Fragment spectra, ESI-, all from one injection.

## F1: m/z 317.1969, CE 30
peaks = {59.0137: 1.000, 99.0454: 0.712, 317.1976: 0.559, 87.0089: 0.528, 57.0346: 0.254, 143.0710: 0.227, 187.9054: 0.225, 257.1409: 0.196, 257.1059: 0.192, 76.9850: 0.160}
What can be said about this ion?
Composition C16H29O6-; not identified further. Elutes at 9.4 min.
Peak assignments: 57.0346 C3H5O-; 59.0137 C2H3O2-; 87.0089 C3H3O3-; 99.0454 C5H7O2-; 143.0710 C7H11O3-; 317.1976 precursor

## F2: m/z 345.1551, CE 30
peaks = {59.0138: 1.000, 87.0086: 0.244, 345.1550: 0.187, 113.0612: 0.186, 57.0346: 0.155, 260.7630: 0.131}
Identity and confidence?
Composition C16H25O8-; not identified further. Elutes at 9.4 min.
Peak assignments: 57.0346 C3H5O-; 59.0138 C2H3O2-; 87.0086 C3H3O3-; 113.0612 C6H9O2-; 345.1550 precursor

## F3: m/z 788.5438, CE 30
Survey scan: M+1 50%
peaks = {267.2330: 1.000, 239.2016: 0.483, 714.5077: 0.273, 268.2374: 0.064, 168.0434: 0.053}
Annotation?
[M+CH3COO]- of PC 15:1_17:1, C40H76NO8P (rule-based lipid annotation). Chain lengths come from the fragments; sn-positions and double-bond positions are open. Elutes at 9.4 min.
Peak assignments: 168.0434 C4H11NO4P-; 239.2016 C15H27O2-; 267.2330 C17H31O2-; 714.5077 C39H73NO8P- (C3H6O2 lost)

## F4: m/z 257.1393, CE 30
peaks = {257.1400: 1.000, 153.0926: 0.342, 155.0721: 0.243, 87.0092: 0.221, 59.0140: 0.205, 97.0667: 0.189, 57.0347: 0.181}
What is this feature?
Composition C13H21O5-; not identified further. Elutes at 9.4 min.
Peak assignments: 57.0347 C3H5O-; 59.0140 C2H3O2-; 87.0092 C3H3O3-; 97.0667 C6H9O-; 153.0926 C9H13O2-; 155.0721 C8H11O3-; 257.1400 precursor

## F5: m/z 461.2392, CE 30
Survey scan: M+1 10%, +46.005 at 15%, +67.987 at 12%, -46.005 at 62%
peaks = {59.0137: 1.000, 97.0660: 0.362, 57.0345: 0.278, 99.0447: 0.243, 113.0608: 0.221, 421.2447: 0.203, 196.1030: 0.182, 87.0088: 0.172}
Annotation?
Tentative composition C22H37O10-. Elutes at 9.4 min.
Peak assignments: 57.0345 C3H5O-; 59.0137 C2H3O2-; 87.0088 C3H3O3-; 97.0660 C6H9O-; 99.0447 C5H7O2-; 113.0608 C6H9O2-

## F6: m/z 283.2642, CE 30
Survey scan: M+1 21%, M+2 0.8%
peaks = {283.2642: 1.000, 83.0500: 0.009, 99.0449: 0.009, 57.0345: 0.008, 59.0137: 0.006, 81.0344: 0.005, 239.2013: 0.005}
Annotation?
Composition C18H35O2-; not identified further. Likely class: Fatty Acyls. May be an in-source fragment. Elutes at 9.4 min.
Peak assignments: 57.0345 C3H5O-; 59.0137 C2H3O2-; 81.0344 C5H5O-; 83.0500 C5H7O-; 99.0449 C5H7O2-; 239.2013 C15H27O2- (C3H8 lost); 283.2642 precursor

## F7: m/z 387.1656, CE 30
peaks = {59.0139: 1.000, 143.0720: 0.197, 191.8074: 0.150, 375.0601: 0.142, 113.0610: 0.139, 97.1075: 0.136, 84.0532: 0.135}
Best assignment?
Composition C18H27O9-; not identified further. Elutes at 9.4 min.
Peak assignments: 59.0139 C2H3O2-; 113.0610 C6H9O2-; 143.0720 C7H11O3-

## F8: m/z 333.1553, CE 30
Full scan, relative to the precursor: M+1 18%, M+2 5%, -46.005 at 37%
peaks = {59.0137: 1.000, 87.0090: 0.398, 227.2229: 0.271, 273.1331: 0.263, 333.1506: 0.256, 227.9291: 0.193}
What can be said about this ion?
Composition C15H25O8-; not identified further. Elutes at 9.4 min.
Peak assignments: 59.0137 C2H3O2-; 87.0090 C3H3O3-

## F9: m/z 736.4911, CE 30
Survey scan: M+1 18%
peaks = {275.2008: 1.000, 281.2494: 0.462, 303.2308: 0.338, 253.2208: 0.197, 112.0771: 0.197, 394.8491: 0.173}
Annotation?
Ion C41H71NO8P-, likely [M-H]- of C41H72NO8P; structure open. Elutes at 9.4 min.
Peak assignments: 112.0771 C6H10NO-; 275.2008 C18H27O2-; 281.2494 C18H33O2-

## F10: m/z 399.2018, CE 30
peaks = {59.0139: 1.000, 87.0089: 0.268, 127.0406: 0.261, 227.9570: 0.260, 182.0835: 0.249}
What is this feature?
Composition C20H31O8-; not identified further. Elutes at 9.4 min.
Peak assignments: 59.0139 C2H3O2-; 87.0089 C3H3O3-; 127.0406 C6H7O3-

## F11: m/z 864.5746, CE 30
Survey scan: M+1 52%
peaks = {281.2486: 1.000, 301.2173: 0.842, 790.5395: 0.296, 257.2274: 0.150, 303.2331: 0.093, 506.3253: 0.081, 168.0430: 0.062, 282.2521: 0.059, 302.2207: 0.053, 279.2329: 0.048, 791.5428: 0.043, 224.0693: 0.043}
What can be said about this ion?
Level 3: PC 18:1_20:5 | C46H80NO8P | [M+CH3COO]-. Chain lengths come from the fragments; sn-positions and double-bond positions are open. Elutes at 9.4 min.
Peak assignments: 168.0430 C4H11NO4P-; 224.0693 C7H15NO5P-; 257.2274 C19H29-; 279.2329 C18H31O2-; 281.2486 C18H33O2-; 301.2173 C20H29O2-; 303.2331 C20H31O2-; 506.3253 C25H49NO7P-; 790.5395 C45H77NO8P- (C3H6O2 lost)

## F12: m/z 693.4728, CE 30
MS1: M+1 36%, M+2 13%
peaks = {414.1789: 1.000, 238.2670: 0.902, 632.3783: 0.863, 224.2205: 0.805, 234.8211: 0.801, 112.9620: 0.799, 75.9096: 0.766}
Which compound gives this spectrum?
Unassigned. Elutes at 9.4 min.

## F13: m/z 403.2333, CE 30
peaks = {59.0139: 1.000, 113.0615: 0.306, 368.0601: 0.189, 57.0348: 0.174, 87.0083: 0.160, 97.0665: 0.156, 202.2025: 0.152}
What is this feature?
Composition C20H35O8-; not identified further. Elutes at 9.4 min.
Peak assignments: 57.0348 C3H5O-; 59.0139 C2H3O2-; 87.0083 C3H3O3-; 97.0665 C6H9O-; 113.0615 C6H9O2-

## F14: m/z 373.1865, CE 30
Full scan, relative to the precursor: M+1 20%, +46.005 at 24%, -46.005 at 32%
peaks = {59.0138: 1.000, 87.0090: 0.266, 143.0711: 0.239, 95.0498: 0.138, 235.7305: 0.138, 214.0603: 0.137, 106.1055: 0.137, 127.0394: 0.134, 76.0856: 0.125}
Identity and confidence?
Composition C18H29O8-; not identified further. Elutes at 9.4 min.
Peak assignments: 59.0138 C2H3O2-; 87.0090 C3H3O3-; 95.0498 C6H7O-; 127.0394 C6H7O3-; 143.0711 C7H11O3-

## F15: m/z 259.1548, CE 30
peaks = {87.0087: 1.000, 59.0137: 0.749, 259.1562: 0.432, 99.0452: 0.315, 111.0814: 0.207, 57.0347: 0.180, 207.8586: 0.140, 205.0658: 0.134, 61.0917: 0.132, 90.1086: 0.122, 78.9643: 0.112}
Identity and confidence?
Composition C13H23O5-; not identified further. Elutes at 9.4 min.
Peak assignments: 57.0347 C3H5O-; 59.0137 C2H3O2-; 87.0087 C3H3O3-; 99.0452 C5H7O2-; 111.0814 C7H11O-; 259.1562 precursor

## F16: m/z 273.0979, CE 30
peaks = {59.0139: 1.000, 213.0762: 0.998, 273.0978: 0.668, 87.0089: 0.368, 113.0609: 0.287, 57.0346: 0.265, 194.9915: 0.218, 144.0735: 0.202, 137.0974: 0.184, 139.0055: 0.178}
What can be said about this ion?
Composition C12H17O7-; not identified further. Elutes at 9.4 min.
Peak assignments: 57.0346 C3H5O-; 59.0139 C2H3O2-; 87.0089 C3H3O3-; 113.0609 C6H9O2-; 137.0974 C9H13O-; 213.0762 C10H13O5- (C2H4O2 lost); 273.0978 precursor

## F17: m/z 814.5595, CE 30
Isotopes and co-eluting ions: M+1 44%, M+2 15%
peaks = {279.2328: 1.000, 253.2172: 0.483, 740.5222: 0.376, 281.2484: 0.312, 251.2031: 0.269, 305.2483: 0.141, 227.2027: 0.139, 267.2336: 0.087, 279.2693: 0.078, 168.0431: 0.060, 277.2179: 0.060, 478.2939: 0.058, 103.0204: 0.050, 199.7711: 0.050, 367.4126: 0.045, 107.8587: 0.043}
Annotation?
PC 34:3, C42H78NO8P, [M+CH3COO]-; phosphatidylcholine by its class-specific fragments. Elutes at 9.4 min.
Peak assignments: 168.0431 C4H11NO4P-; 227.2027 C14H27O2-; 253.2172 C16H29O2-; 267.2336 C17H31O2-; 277.2179 C18H29O2-; 279.2328 C18H31O2-; 279.2693 C19H35O-; 281.2484 C18H33O2-; 305.2483 C20H33O2-; 478.2939 C23H45NO7P-; 740.5222 C41H75NO8P- (C3H6O2 lost)

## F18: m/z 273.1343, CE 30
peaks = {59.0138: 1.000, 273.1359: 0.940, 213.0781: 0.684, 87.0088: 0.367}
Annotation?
Composition C13H21O6-; not identified further. Elutes at 9.4 min.
Peak assignments: 59.0138 C2H3O2-; 87.0088 C3H3O3-; 273.1359 precursor

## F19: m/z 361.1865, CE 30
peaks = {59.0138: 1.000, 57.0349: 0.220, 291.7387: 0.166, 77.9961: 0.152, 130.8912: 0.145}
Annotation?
Composition C17H29O8-; not identified further. Elutes at 9.4 min.
Peak assignments: 57.0349 C3H5O-; 59.0138 C2H3O2-

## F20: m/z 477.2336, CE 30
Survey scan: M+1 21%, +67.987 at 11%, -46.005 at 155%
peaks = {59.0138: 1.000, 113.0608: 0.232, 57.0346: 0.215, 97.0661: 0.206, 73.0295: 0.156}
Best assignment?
Tentative composition C22H37O11-. Elutes at 9.4 min.
Peak assignments: 57.0346 C3H5O-; 59.0138 C2H3O2-; 73.0295 C3H5O2-; 97.0661 C6H9O-; 113.0608 C6H9O2-

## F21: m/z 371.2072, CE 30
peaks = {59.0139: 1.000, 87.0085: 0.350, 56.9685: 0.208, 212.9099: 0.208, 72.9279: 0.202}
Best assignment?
Composition C19H31O7-; not identified further. Elutes at 9.4 min.
Peak assignments: 59.0139 C2H3O2-; 87.0085 C3H3O3-

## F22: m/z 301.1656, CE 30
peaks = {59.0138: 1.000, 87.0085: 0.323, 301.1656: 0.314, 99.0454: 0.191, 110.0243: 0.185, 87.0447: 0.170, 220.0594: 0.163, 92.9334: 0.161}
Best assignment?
Composition C15H25O6-; not identified further. Elutes at 9.4 min.
Peak assignments: 59.0138 C2H3O2-; 87.0085 C3H3O3-; 87.0447 C4H7O2-; 99.0454 C5H7O2-; 301.1656 precursor

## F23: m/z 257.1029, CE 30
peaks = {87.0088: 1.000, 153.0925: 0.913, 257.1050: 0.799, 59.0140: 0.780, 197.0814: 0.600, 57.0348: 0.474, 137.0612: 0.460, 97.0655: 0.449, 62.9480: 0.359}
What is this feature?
Composition C12H17O6-; not identified further. Elutes at 9.4 min.
Peak assignments: 57.0348 C3H5O-; 59.0140 C2H3O2-; 87.0088 C3H3O3-; 97.0655 C6H9O-; 137.0612 C8H9O2-; 153.0925 C9H13O2-; 197.0814 C10H13O4- (C2H4O2 lost); 257.1050 precursor

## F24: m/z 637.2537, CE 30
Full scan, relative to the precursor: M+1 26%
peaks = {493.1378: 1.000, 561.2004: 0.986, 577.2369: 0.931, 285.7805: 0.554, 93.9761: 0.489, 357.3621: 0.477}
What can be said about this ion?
No annotation. Elutes at 9.4 min.

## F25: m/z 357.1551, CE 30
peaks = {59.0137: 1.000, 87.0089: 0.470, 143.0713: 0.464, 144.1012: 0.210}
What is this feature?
Composition C17H25O8-; not identified further. Elutes at 9.4 min.
Peak assignments: 59.0137 C2H3O2-; 87.0089 C3H3O3-; 143.0713 C7H11O3-

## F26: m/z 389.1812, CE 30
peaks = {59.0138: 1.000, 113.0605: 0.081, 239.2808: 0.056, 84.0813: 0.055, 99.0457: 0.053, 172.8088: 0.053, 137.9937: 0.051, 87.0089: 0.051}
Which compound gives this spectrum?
Composition C18H29O9-; not identified further. Elutes at 9.4 min.
Peak assignments: 59.0138 C2H3O2-; 87.0089 C3H3O3-; 99.0457 C5H7O2-; 113.0605 C6H9O2-

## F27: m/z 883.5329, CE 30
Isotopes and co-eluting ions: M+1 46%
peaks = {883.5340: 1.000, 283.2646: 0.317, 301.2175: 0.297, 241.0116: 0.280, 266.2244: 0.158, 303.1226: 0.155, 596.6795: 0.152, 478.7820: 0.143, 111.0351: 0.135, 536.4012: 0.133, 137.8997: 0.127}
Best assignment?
Lipid: PI 18:0_20:5 (C47H81O13P, [M-H]-). Elutes at 9.4 min.
Peak assignments: 241.0116 C6H10O8P-; 283.2646 C18H35O2-; 301.2175 C20H29O2-; 536.4012 C32H57O4P-•; 883.5340 precursor

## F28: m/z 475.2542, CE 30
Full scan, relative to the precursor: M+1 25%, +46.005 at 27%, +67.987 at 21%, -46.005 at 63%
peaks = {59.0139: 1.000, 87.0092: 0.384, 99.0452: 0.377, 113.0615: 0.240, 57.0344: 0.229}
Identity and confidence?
Composition C23H39O10-; not identified further. Elutes at 9.4 min.
Peak assignments: 57.0344 C3H5O-; 59.0139 C2H3O2-; 87.0092 C3H3O3-; 99.0452 C5H7O2-; 113.0615 C6H9O2-

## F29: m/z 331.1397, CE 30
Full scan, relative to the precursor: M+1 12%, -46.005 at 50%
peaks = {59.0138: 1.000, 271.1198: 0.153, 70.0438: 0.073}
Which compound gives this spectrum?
Composition C15H23O8-; not identified further. Elutes at 9.4 min.
Peak assignments: 59.0138 C2H3O2-

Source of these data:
Organism: Caenorhabditis elegans
MS platform: Thermo Orbitrap ID-X Tribrid
Genotype: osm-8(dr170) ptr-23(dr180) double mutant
Time: day 1 adult
Material: whole worms (day 1 adults)
Method: negative mode lipidomics, C18
Medium: NGM plates with OP50, 51 mM NaCl
Sample: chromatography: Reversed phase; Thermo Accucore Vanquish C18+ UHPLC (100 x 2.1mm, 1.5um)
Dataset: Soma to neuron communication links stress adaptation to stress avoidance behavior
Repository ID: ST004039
